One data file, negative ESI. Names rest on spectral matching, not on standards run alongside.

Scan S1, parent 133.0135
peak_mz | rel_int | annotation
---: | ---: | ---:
71.0128 | 789 | C3H3O2- (loss of CH2O3)
99.0857 | 212 | 
115.0027 | 999 | C4H3O4- (loss of H2O)
115.9201 | 681 | 
133.0135 | 342 | C4H5O5- precursor
What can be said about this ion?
Composition C4H5O5-; not identified further. Observed at 181 s. CE 57.

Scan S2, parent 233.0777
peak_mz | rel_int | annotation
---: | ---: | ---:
74.0240 | 602 | C2H4NO2- (loss of C6H9NO4)
78.9966 | 279 | 
84.0084 | 388 | C3H2NO2- (loss of C5H11NO4)
104.0348 | 292 | C3H6NO3- (loss of C5H7NO3)
127.0508 | 446 | C5H7N2O2- (loss of C3H6O4)
128.0350 | 500 | C5H6NO3- (loss of C3H7NO3)
153.0660 | 481 | C7H9N2O2- (loss of CH4O4)
171.0411 | 999 | C6H7N2O4- (loss of C2H6O2)
171.0771 | 511 | C7H11N2O3- (loss of CH2O3)
215.0669 | 968 | C8H11N2O5- (loss of H2O)
233.0787 | 321 | C8H13N2O6- precursor
What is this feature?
C8H13N2O6-; most likely C8H14N2O6 as [M-H]-. No structure assigned. Likely class: Carboxylic acids and derivatives. Observed at 178 s. CE 57.
Candidates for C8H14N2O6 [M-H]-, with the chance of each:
  aspartylthreonine, CC(O)C(NC(=O)C(N)CC(=O)O)C(=O)O: 35%
  H-glu-ser-oh, NC(CCC(=O)O)C(=O)NC(CO)C(=O)O: 4%
  beta-aspartyl-threonine, CC(O)C(NC(=O)CC(N)C(=O)O)C(=O)O: 3%
  none of these: 58%

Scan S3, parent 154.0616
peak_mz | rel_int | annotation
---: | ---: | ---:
67.0289 | 128 | C3H3N2- (loss of C3H5NO2)
80.0369 | 111 | 
93.0450 | 684 | C5H5N2- (loss of CH3NO2)
108.0556 | 85 | C5H6N3- (loss of CH2O2)
110.0718 | 182 | C5H8N3- (loss of CO2)
137.0347 | 313 | C6H5N2O2- (loss of NH3)
154.0616 | 999 | C6H8N3O2- precursor
What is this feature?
[M-H]-, C6H9N3O2, NC(Cc1cnc[nH]1)C(=O)O, histidine [level 2]. Compound class: Carboxylic acids and derivatives. Observed at 180 s. CE 57.

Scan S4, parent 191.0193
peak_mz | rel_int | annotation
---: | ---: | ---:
57.0337 | 85 | C3H5O- (loss of C3H2O6)
67.0181 | 30 | C4H3O- (loss of C2H4O6)
85.0286 | 268 | C4H5O2- (loss of C2H2O5)
87.0078 | 553 | C3H3O3- (loss of C3H4O4)
111.0079 | 999 | C5H3O3- (loss of CH4O4)
129.0189 | 58 | C5H5O4- (loss of CH2O3)
173.0081 | 25 | C6H5O6- (loss of H2O)
191.0194 | 189 | C6H7O7- precursor
Which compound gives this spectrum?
Putatively Citric acid (C6H8O7, [M-H]-): O=C(O)CC(O)(CC(=O)O)C(=O)O. (Organic acids and derivatives > Carboxylic acids and derivatives). Observed at 186 s. CE 57.

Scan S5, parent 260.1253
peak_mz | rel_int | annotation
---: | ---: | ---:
71.0125 | 104 | C3H3O2- (loss of C7H15N3O3)
104.9615 | 79 | 
113.0349 | 258 | C4H5N2O2- (loss of C6H13NO3)
115.0026 | 123 | C4H3O4- (loss of C6H15N3O)
127.0869 | 82 | C6H11N2O- (loss of C4H7NO4)
131.0801 | 78 | 
136.9711 | 84 | 
144.1136 | 635 | C6H14N3O- (loss of C4H4O4)
145.0973 | 639 | C6H13N2O2- (loss of C4H5NO3)
156.1135 | 153 | C7H14N3O- (loss of C3H4O4)
173.1041 | 121 | 
216.1347 | 97 | C9H18N3O3- (loss of CO2)
225.0880 | 259 | C10H13N2O4- (loss of H2O + NH3)
230.1251 | 153 | 
242.1139 | 342 | C10H16N3O4- (loss of H2O)
260.1250 | 999 | C10H18N3O5- precursor
Identity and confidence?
C10H18N3O5-; most likely C10H19N3O5 as [M-H]-. No structure assigned. Likely class: Carboxylic acids and derivatives. Observed at 182 s. CE 57.
Candidates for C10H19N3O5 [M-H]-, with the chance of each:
  Alpha-Aspartyl-lysine, NCCCCC(NC(=O)C(N)CC(=O)O)C(=O)O: 30%
  H-Lys-Asp-OH, NCCCCC(N)C(=O)NC(CC(=O)O)C(=O)O: 6%
  NC(CCCCNC(=O)C(N)CC(=O)O)C(=O)O: 5%
  none of these: 59%

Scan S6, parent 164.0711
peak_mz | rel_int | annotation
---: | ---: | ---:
61.9873 | 86 | 
72.0080 | 374 | C2H2NO2- (loss of C7H8)
116.9278 | 89 | 
147.0444 | 999 | C9H7O2- (loss of NH3)
164.0710 | 756 | C9H10NO2- precursor
Which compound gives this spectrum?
Composition C9H10NO2-; not identified further. Likely class: Carboxylic acids and derivatives. Observed at 224 s. CE 57.

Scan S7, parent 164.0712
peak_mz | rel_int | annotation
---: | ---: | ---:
72.0080 | 323 | C2H2NO2- (loss of C7H8)
100.9719 | 74 | 
124.8652 | 89 | 
147.0445 | 999 | C9H7O2- (loss of NH3)
164.0714 | 554 | C9H10NO2- precursor
Best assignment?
Composition C9H10NO2-; not identified further. Observed at 180 s. CE 57.

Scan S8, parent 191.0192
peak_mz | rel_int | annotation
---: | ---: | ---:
57.0337 | 53 | C3H5O- (loss of C3H2O6)
67.0179 | 22 | 
85.0286 | 254 | C4H5O2- (loss of C2H2O5)
87.0079 | 448 | C3H3O3- (loss of C3H4O4)
102.9480 | 56 | 
110.9872 | 22 | 
111.0079 | 999 | C5H3O3- (loss of CH4O4)
129.0184 | 71 | C5H5O4- (loss of CH2O3)
173.0089 | 22 | C6H5O6- (loss of H2O)
191.0193 | 204 | C6H7O7- precursor
What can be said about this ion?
[M-H]-, C6H8O7, O=C(O)CC(O)(CC(=O)O)C(=O)O, Citric acid [level 2]. (Organic acids and derivatives > Carboxylic acids and derivatives). Observed at 192 s. CE 57.

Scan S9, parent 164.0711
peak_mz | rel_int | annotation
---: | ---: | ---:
65.0884 | 99 | 
72.0081 | 296 | C2H2NO2- (loss of C7H8)
147.0445 | 999 | C9H7O2- (loss of NH3)
164.0712 | 818 | C9H10NO2- precursor
Annotation?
Composition C9H10NO2-; not identified further. Observed at 189 s. CE 57.

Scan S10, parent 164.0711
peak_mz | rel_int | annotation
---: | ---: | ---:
61.9873 | 136 | 
72.0081 | 320 | C2H2NO2- (loss of C7H8)
116.9273 | 162 | 
130.1054 | 99 | 
147.0446 | 999 | C9H7O2- (loss of NH3)
164.0709 | 733 | C9H10NO2- precursor
Best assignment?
Composition C9H10NO2-; not identified further. Likely class: Carboxylic acids and derivatives. Observed at 211 s. CE 57.

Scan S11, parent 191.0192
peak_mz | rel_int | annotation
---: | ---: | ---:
57.0336 | 55 | C3H5O- (loss of C3H2O6)
74.0235 | 33 | 
85.0286 | 270 | C4H5O2- (loss of C2H2O5)
87.0079 | 448 | C3H3O3- (loss of C3H4O4)
97.0398 | 25 | 
111.0080 | 999 | C5H3O3- (loss of CH4O4)
111.0290 | 22 | 
129.0185 | 63 | C5H5O4- (loss of CH2O3)
131.0456 | 134 | 
161.0565 | 93 | 
173.0081 | 36 | C6H5O6- (loss of H2O)
191.0196 | 258 | C6H7O7- precursor
What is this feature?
Neutral formula C6H8O7 ([M-H]-); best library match Citric acid, SMILES O=C(O)CC(O)(CC(=O)O)C(=O)O. Compound class: Organic acids and derivatives / Carboxylic acids and derivatives. Observed at 177 s. CE 57.

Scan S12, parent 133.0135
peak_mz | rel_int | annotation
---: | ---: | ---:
71.0131 | 831 | C3H3O2- (loss of CH2O3)
71.1053 | 126 | 
72.9920 | 182 | C2HO3- (loss of C2H4O2)
89.0429 | 378 | 
115.0028 | 999 | C4H3O4- (loss of H2O)
115.9195 | 789 | 
116.0064 | 153 | 
133.0136 | 447 | C4H5O5- precursor
Best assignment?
Composition C4H5O5-; not identified further. Observed at 177 s. CE 57.

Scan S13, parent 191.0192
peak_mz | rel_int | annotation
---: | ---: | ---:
57.0336 | 58 | C3H5O- (loss of C3H2O6)
85.0286 | 228 | C4H5O2- (loss of C2H2O5)
87.0079 | 428 | C3H3O3- (loss of C3H4O4)
110.9855 | 22 | 
111.0079 | 999 | C5H3O3- (loss of CH4O4)
129.0186 | 69 | C5H5O4- (loss of CH2O3)
173.0084 | 24 | C6H5O6- (loss of H2O)
191.0193 | 194 | C6H7O7- precursor
Identity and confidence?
[M-H]- of Citric acid (C6H8O7); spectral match. C(C(=O)O)C(O)(CC(=O)O)C(=O)O. (Organic acids and derivatives / Carboxylic acids and derivatives). Observed at 181 s. CE 57.

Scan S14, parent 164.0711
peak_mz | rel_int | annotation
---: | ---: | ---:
72.0079 | 369 | C2H2NO2- (loss of C7H8)
139.9375 | 84 | 
147.0444 | 999 | C9H7O2- (loss of NH3)
164.0710 | 647 | C9H10NO2- precursor
Identity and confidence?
Composition C9H10NO2-; not identified further. Observed at 198 s. CE 57.

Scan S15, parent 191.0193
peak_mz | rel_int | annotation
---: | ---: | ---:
57.0336 | 64 | C3H5O- (loss of C3H2O6)
85.0286 | 255 | C4H5O2- (loss of C2H2O5)
87.0078 | 489 | C3H3O3- (loss of C3H4O4)
87.9243 | 36 | 
102.9479 | 157 | 
111.0079 | 999 | C5H3O3- (loss of CH4O4)
129.0185 | 78 | C5H5O4- (loss of CH2O3)
146.9379 | 50 | 
173.0086 | 36 | C6H5O6- (loss of H2O)
191.0193 | 207 | C6H7O7- precursor
Annotation?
Citric acid, C6H8O7, [M-H]-, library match (level 2). SMILES O=C(O)CC(O)(CC(=O)O)C(=O)O. (Organic acids and derivatives > Carboxylic acids and derivatives). Observed at 211 s. CE 57.

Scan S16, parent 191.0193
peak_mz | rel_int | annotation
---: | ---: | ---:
57.0337 | 56 | C3H5O- (loss of C3H2O6)
85.0286 | 260 | C4H5O2- (loss of C2H2O5)
87.0078 | 441 | C3H3O3- (loss of C3H4O4)
87.9244 | 25 | 
102.9479 | 181 | 
111.0079 | 999 | C5H3O3- (loss of CH4O4)
129.0188 | 66 | C5H5O4- (loss of CH2O3)
146.9377 | 57 | 
191.0192 | 233 | C6H7O7- precursor
Annotation?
Citric acid, C6H8O7, [M-H]-, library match (level 2). SMILES O=C(O)CC(O)(CC(=O)O)C(=O)O. Belongs to Organic acids and derivatives > Carboxylic acids and derivatives. Observed at 224 s. CE 57.

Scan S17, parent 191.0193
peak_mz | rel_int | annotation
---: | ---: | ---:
57.0336 | 56 | C3H5O- (loss of C3H2O6)
85.0286 | 235 | C4H5O2- (loss of C2H2O5)
87.0079 | 438 | C3H3O3- (loss of C3H4O4)
87.9246 | 38 | 
102.9479 | 173 | 
111.0079 | 999 | C5H3O3- (loss of CH4O4)
129.0187 | 70 | C5H5O4- (loss of CH2O3)
146.9377 | 65 | 
173.0083 | 26 | C6H5O6- (loss of H2O)
191.0193 | 221 | C6H7O7- precursor
Best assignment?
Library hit: Citric acid; C6H8O7; [M-H]-; O=C(O)CC(O)(CC(=O)O)C(=O)O. Compound class: Carboxylic acids and derivatives. Observed at 220 s. CE 57.

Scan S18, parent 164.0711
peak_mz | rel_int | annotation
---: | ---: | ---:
59.8927 | 97 | 
61.9872 | 142 | 
72.0081 | 317 | C2H2NO2- (loss of C7H8)
147.0443 | 999 | C9H7O2- (loss of NH3)
164.0706 | 580 | C9H10NO2- precursor
Which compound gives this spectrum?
Composition C9H10NO2-; not identified further. Observed at 207 s. CE 57.

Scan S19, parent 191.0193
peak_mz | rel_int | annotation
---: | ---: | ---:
57.0336 | 50 | C3H5O- (loss of C3H2O6)
85.0286 | 239 | C4H5O2- (loss of C2H2O5)
87.0078 | 429 | C3H3O3- (loss of C3H4O4)
87.9242 | 23 | 
102.9479 | 124 | 
111.0079 | 999 | C5H3O3- (loss of CH4O4)
129.0185 | 62 | C5H5O4- (loss of CH2O3)
146.9376 | 40 | 
173.0077 | 24 | C6H5O6- (loss of H2O)
191.0193 | 225 | C6H7O7- precursor
Best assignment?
Neutral formula C6H8O7 ([M-H]-); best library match Citric acid, SMILES O=C(O)CC(O)(CC(=O)O)C(=O)O. (Organic acids and derivatives / Carboxylic acids and derivatives). Observed at 206 s. CE 57.

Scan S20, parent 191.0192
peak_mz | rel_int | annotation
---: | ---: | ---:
57.0336 | 50 | C3H5O- (loss of C3H2O6)
85.0286 | 272 | C4H5O2- (loss of C2H2O5)
87.0078 | 418 | C3H3O3- (loss of C3H4O4)
102.9480 | 119 | 
110.9858 | 20 | 
111.0079 | 999 | C5H3O3- (loss of CH4O4)
129.0186 | 68 | C5H5O4- (loss of CH2O3)
146.9375 | 39 | 
173.0085 | 37 | C6H5O6- (loss of H2O)
191.0193 | 193 | C6H7O7- precursor
Annotation?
[M-H]- of Citric acid (C6H8O7); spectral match. C(=O)(O)CC(O)(CC(=O)O)C(=O)O. Belongs to Organic acids and derivatives > Carboxylic acids and derivatives. Observed at 201 s. CE 57.

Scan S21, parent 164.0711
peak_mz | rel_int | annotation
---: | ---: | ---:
61.9873 | 136 | 
72.0079 | 401 | C2H2NO2- (loss of C7H8)
80.9910 | 88 | 
147.0445 | 999 | C9H7O2- (loss of NH3)
164.0714 | 747 | C9H10NO2- precursor
Annotation?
Composition C9H10NO2-; not identified further. Likely class: Carboxylic acids and derivatives. Observed at 216 s. CE 57.

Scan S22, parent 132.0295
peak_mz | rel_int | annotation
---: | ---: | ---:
71.0128 | 149 | C3H3O2- (loss of CH3NO2)
72.0081 | 40 | 
88.0395 | 999 | C3H6NO2- (loss of CO2)
114.0184 | 64 | C4H4NO3- (loss of H2O)
115.0030 | 245 | C4H3O4- (loss of NH3)
132.0296 | 346 | C4H6NO4- precursor
Annotation?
Composition C4H6NO4-; not identified further. Likely class: Carboxylic acids and derivatives. Observed at 178 s. CE 57.

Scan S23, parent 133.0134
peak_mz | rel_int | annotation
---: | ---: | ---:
60.0524 | 250 | 
71.0128 | 364 | C3H3O2- (loss of CH2O3)
111.0040 | 298 | 
115.0026 | 999 | C4H3O4- (loss of H2O)
Annotation?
Composition C4H5O5-; not identified further. Observed at 190 s. CE 57.

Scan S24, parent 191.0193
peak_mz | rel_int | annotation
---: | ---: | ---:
57.0338 | 52 | C3H5O- (loss of C3H2O6)
67.0178 | 30 | 
85.0286 | 230 | C4H5O2- (loss of C2H2O5)
87.0079 | 424 | C3H3O3- (loss of C3H4O4)
87.9243 | 29 | 
102.9479 | 183 | 
110.9845 | 22 | 
111.0079 | 999 | C5H3O3- (loss of CH4O4)
129.0187 | 67 | C5H5O4- (loss of CH2O3)
146.9378 | 67 | 
173.0086 | 21 | C6H5O6- (loss of H2O)
191.0192 | 198 | C6H7O7- precursor
Best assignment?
[M-H]- of Citric acid (C6H8O7); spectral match. O=C(O)CC(O)(CC(=O)O)C(=O)O. Class: Carboxylic acids and derivatives. Observed at 216 s. CE 57.

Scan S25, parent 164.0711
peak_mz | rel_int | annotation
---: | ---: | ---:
72.0081 | 400 | C2H2NO2- (loss of C7H8)
118.0662 | 108 | C8H8N- (loss of CH2O2)
142.0656 | 87 | 
147.0444 | 999 | C9H7O2- (loss of NH3)
164.0708 | 643 | C9H10NO2- precursor
What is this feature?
Composition C9H10NO2-; not identified further. Observed at 185 s. CE 57.

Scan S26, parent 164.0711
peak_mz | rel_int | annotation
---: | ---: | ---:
72.0079 | 384 | C2H2NO2- (loss of C7H8)
99.0655 | 85 | 
116.9276 | 94 | 
134.8930 | 110 | 
147.0443 | 999 | C9H7O2- (loss of NH3)
164.0712 | 734 | C9H10NO2- precursor
What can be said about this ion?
Composition C9H10NO2-; not identified further. Likely class: Carboxylic acids and derivatives. Observed at 220 s. CE 57.

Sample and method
Mass spectrometer: Thermo Q Exactive HF hybrid Orbitrap
Run type: pooled QC
Sample metadata: sample source: bacterial growth media; material: Media; factor: Pool; chromatography: HILIC; ACQUITY UPLC BEH Amide (150 x 2.1mm,1.7um)
Data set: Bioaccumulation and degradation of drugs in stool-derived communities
